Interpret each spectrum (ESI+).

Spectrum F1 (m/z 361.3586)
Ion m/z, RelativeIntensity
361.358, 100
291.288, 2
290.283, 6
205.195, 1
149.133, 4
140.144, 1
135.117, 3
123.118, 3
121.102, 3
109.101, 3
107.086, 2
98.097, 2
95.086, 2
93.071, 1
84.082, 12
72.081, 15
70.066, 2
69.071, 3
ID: C24H45N2+; most likely C24H44N2 as [M+H]+. No structure assigned. Retention time: 8.1 min.
Peaks:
- m/z 361.358 precursor
- m/z 290.283 C20H36N+
- m/z 205.195 C15H25+
- m/z 149.133 C11H17+
- m/z 140.144 C9H18N+
- m/z 135.117 C10H15+
- m/z 123.118 C9H15+
- m/z 121.102 C9H13+
- m/z 109.101 C8H13+
- m/z 107.086 C8H11+
- m/z 98.097 C6H12N+
- m/z 95.086 C7H11+
- m/z 93.071 C7H9+
- m/z 84.082 C5H10N+
- m/z 72.081 C4H10N+
- m/z 70.066 C4H8N+
- m/z 69.071 C5H9+

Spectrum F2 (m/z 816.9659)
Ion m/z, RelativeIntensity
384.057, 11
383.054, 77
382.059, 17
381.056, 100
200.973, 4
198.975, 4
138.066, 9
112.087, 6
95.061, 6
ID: Unknown. Retention time: 5.7 min.

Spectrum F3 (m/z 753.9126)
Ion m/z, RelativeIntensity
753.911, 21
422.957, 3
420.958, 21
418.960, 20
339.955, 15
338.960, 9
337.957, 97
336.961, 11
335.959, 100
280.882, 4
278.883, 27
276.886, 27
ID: Unknown. Retention time: 7.7 min.

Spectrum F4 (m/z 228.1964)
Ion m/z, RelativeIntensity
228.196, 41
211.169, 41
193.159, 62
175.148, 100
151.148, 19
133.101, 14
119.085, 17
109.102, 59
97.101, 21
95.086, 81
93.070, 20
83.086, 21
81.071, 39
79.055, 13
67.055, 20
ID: The ion is C13H26NO2+. Retention time: 7.5 min.
Peaks:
- m/z 228.196 precursor
- m/z 211.169 C13H23O2+
- m/z 193.159 C13H21O+
- m/z 175.148 C13H19+
- m/z 151.148 C11H19+
- m/z 133.101 C10H13+
- m/z 119.085 C9H11+
- m/z 109.102 C8H13+
- m/z 97.101 C7H13+
- m/z 95.086 C7H11+
- m/z 93.070 C7H9+
- m/z 83.086 C6H11+
- m/z 81.071 C6H9+
- m/z 79.055 C6H7+
- m/z 67.055 C5H7+

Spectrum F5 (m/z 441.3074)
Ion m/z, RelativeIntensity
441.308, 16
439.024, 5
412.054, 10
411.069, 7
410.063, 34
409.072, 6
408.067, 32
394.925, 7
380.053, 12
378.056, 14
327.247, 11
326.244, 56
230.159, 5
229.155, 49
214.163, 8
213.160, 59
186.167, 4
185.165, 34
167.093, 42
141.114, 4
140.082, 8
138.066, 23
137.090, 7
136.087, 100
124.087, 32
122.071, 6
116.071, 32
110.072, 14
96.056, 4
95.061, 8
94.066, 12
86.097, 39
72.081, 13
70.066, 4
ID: C22H41N4O5+; most likely C22H40N4O5 as [M+H]+. No structure assigned. Retention time: 5.3 min.
Peaks:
- m/z 441.308 precursor
- m/z 326.244 C17H32N3O3+
- m/z 229.155 C11H21N2O3+
- m/z 213.160 C11H21N2O2+
- m/z 185.165 C10H21N2O+
- m/z 140.082 C6H10N3O+
- m/z 138.066 C6H8N3O+
- m/z 136.087 C7H10N3+
- m/z 124.087 C6H10N3+
- m/z 122.071 C6H8N3+
- m/z 116.071 C5H10NO2+
- m/z 110.072 C5H8N3+
- m/z 96.056 C4H6N3+
- m/z 95.061 C5H7N2+
- m/z 94.066 C6H8N+
- m/z 86.097 C5H12N+
- m/z 72.081 C4H10N+
- m/z 70.066 C4H8N+

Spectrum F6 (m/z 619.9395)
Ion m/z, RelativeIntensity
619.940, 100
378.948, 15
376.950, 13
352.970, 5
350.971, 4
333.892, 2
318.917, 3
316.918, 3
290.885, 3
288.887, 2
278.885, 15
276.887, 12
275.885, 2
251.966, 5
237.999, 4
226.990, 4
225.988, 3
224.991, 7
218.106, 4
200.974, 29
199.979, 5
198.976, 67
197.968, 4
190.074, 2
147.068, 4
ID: C21H25Br3N3O4+; most likely C21H24Br3N3O4 as [M+H]+. No structure assigned. Retention time: 7.1 min.
Peaks:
- m/z 619.940 precursor
- m/z 376.950 C12H15Br2N2O2+
- m/z 350.971 C11H17Br2N2O+
- m/z 251.966 C10H7BrNO2+
- m/z 225.988 C9H9BrNO+
- m/z 224.991 C10H10BrO+
- m/z 198.976 C8H8BrO+
Possible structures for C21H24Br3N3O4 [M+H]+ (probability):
- COc1ccc(CC(=NO)C(=O)NCCc2cc(Br)c(OCCCN)c(Br)c2)cc1Br 47%
- COc1ccc(CC(=NO)C(=O)NCCCOc2c(Br)cc(CCN)cc2Br)cc1Br 18%
- none of these 35%

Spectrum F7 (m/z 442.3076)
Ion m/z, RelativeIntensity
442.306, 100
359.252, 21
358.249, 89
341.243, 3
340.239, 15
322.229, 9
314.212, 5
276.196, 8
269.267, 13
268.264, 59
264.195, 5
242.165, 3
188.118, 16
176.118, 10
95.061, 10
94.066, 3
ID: The ion is C26H40N3O3+. Retention time: 8.4 min.
Peaks:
- m/z 442.306 precursor
- m/z 358.249 C21H32N3O2+
- m/z 340.239 C21H30N3O+
- m/z 322.229 C21H28N3+
- m/z 314.212 C20H28NO2+
- m/z 276.196 C17H26NO2+
- m/z 268.264 C17H34NO+
- m/z 264.195 C16H26NO2+
- m/z 188.118 C11H14N3+
- m/z 176.118 C10H14N3+
- m/z 95.061 C5H7N2+

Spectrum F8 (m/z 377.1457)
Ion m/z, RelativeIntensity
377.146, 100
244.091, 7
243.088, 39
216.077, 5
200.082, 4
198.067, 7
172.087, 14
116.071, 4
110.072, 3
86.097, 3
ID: Riboflavin, Cc1cc2nc3c(=O)[nH]c(=O)nc-3n(CC(O)C(O)C(O)CO)c2cc1C; C17H20N4O6, [M+H]+. No standard was run. Retention time: 4.7 min.
Peaks:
- m/z 377.146 precursor
- m/z 216.077 C11H10N3O2+
- m/z 200.082 C11H10N3O+
- m/z 198.067 C11H8N3O+
- m/z 172.087 C10H10N3+
- m/z 116.071 C5H10NO2+
- m/z 110.072 C5H8N3+
- m/z 86.097 C5H12N+
Possible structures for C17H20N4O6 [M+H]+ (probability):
- Riboflavin, Cc1cc2nc3c(=O)[nH]c(=O)nc-3n(CC(O)C(O)C(O)CO)c2cc1C 94%
- none of these 6%

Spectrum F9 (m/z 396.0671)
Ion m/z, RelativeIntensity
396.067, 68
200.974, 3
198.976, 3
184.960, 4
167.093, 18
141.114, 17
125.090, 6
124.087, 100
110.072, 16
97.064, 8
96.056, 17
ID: C15H19BrN5O3+; most likely C15H18BrN5O3 as [M+H]+. No structure assigned. Retention time: 5.1 min.
Peaks:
- m/z 396.067 precursor
- m/z 167.093 C7H11N4O+
- m/z 141.114 C6H13N4+
- m/z 124.087 C6H10N3+
- m/z 110.072 C5H8N3+
- m/z 96.056 C4H6N3+
Possible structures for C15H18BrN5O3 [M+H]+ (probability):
- N=c1[nH]cc(CCCNC(=O)C(Cc2ccc(O)c(Br)c2)=NO)[nH]1 (in silico) 22%
- none of these 78%

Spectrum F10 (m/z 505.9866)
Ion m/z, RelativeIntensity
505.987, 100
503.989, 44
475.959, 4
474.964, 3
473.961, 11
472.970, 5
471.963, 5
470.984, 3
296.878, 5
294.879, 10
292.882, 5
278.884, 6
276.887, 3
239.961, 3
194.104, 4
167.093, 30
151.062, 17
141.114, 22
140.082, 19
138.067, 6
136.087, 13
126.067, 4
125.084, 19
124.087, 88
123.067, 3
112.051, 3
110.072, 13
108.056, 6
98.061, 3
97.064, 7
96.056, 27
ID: Not annotated. Retention time: 6.8 min.

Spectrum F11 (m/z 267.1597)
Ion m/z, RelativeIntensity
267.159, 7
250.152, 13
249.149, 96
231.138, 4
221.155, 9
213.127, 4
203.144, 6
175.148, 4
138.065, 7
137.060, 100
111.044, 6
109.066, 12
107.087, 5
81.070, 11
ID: The ion is C15H23O4+. Retention time: 8.0 min.
Peaks:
- m/z 267.159 precursor
- m/z 249.149 C15H21O3+
- m/z 231.138 C15H19O2+
- m/z 221.155 C14H21O2+
- m/z 213.127 C15H17O+
- m/z 203.144 C14H19O+
- m/z 175.148 C13H19+
- m/z 137.060 C8H9O2+
- m/z 111.044 C6H7O2+
- m/z 109.066 C7H9O+
- m/z 107.087 C8H11+
- m/z 81.070 C6H9+

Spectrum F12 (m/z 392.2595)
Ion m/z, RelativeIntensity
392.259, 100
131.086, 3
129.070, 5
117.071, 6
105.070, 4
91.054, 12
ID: The ion is C26H34NO2+. Retention time: 7.4 min.
Peaks:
- m/z 392.259 precursor
- m/z 131.086 C10H11+
- m/z 129.070 C10H9+
- m/z 117.071 C9H9+
- m/z 105.070 C8H9+
- m/z 91.054 C7H7+

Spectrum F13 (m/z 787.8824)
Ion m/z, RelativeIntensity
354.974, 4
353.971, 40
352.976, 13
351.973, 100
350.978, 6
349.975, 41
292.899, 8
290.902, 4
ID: Unknown. Retention time: 5.7 min.

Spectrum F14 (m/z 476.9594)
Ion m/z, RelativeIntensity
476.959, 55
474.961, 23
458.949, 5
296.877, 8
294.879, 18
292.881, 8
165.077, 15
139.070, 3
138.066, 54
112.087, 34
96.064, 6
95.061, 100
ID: Unknown. Retention time: 5.2 min.

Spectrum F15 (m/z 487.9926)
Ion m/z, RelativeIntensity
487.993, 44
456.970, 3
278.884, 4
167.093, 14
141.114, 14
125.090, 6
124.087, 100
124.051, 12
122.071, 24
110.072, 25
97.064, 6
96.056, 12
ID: C16H20Br2N5O3+; most likely C16H19Br2N5O3 as [M+H]+. No structure assigned. Retention time: 6.6 min.
Peaks:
- m/z 487.993 precursor
- m/z 167.093 C7H11N4O+
- m/z 141.114 C6H13N4+
- m/z 124.087 C6H10N3+
- m/z 124.051 C5H6N3O+
- m/z 122.071 C6H8N3+
- m/z 110.072 C5H8N3+
- m/z 96.056 C4H6N3+
Possible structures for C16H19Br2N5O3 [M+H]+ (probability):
- COc1c(Br)cc(CC(=NO)C(=O)NCCCc2c[nH]c(N)n2)cc1Br (in silico) 17%
- none of these 83%

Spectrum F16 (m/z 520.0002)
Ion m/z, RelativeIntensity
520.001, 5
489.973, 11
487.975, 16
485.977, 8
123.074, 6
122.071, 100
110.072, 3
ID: Unknown. Retention time: 6.6 min.

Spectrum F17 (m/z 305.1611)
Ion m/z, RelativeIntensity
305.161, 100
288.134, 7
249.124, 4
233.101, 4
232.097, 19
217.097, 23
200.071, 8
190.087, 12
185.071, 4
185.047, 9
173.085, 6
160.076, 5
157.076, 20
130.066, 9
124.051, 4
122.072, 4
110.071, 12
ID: Level 4: C15H20N4O3 | [M+H]+. Retention time: 4.7 min.
Peaks:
- m/z 305.161 precursor
- m/z 288.134 C15H18N3O3+
- m/z 249.124 C13H17N2O3+
- m/z 232.097 C13H14NO3+
- m/z 217.097 C12H13N2O2+
- m/z 200.071 C12H10NO2+
- m/z 190.087 C11H12NO2+
- m/z 185.071 C11H9N2O+
- m/z 160.076 C10H10NO+
- m/z 157.076 C10H9N2+
- m/z 130.066 C9H8N+
- m/z 124.051 C5H6N3O+
- m/z 122.072 C6H8N3+
- m/z 110.071 C5H8N3+

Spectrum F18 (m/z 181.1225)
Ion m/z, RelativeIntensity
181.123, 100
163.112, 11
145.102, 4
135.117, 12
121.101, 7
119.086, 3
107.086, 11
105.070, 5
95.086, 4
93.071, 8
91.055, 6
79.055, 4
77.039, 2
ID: [M+H]+ of C11H16O2. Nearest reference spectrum Dihydroactinidiolide, CC1(C)CCCC2(C)OC(=O)C=C12; the fit is partial, so an isomer is as likely. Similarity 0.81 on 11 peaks. Retention time: 7.1 min.
Peaks:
- m/z 181.123 precursor
- m/z 163.112 C11H15O+
- m/z 145.102 C11H13+
- m/z 135.117 C10H15+
- m/z 121.101 C9H13+
- m/z 119.086 C9H11+
- m/z 107.086 C8H11+
- m/z 105.070 C8H9+
- m/z 95.086 C7H11+
- m/z 93.071 C7H9+
- m/z 91.055 C7H7+
- m/z 79.055 C6H7+

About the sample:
Source: Pseudoceratina (sponge)
Sample: extract: dichloromethane-methanol (1:1); material: frozen sponge tissue; method: C18 reversed phase, positive ESI, Bruker ImpactII Qq-TOF
Data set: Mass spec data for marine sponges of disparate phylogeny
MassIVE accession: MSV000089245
